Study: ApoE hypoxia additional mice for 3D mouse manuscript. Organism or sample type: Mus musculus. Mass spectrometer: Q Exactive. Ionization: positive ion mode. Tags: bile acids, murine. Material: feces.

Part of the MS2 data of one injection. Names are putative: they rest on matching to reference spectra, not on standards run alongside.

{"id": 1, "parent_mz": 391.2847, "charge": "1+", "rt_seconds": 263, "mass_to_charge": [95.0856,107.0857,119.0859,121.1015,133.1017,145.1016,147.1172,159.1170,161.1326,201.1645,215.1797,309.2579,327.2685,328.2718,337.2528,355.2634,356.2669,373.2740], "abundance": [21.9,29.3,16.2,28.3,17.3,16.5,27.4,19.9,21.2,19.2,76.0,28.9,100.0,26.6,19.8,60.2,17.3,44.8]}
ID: [M+H]+, C24H38O4, CC(CCC(=O)O)C1CCC2C3CCC4CC(O)CCC4(C)C3CC(=O)C12C, 12-Ketolithocholic acid [level 2]

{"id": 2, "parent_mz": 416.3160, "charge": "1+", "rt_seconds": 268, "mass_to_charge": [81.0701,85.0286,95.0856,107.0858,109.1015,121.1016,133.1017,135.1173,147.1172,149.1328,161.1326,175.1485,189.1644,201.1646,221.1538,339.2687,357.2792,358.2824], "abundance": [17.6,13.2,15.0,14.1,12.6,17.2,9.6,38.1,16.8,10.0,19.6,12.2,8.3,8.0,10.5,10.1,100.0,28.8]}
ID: Composition C26H42NO3+; not identified further. Class: Steroids and steroid derivatives.

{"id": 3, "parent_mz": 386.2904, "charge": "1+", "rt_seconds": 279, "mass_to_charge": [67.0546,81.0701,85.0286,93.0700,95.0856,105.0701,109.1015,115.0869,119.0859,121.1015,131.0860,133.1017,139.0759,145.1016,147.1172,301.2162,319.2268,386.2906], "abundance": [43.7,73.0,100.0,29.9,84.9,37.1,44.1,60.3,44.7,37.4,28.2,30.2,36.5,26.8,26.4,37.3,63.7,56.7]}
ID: [M+H]+ of CAR 14:1;O, C21H39NO5 (rule-based lipid annotation).
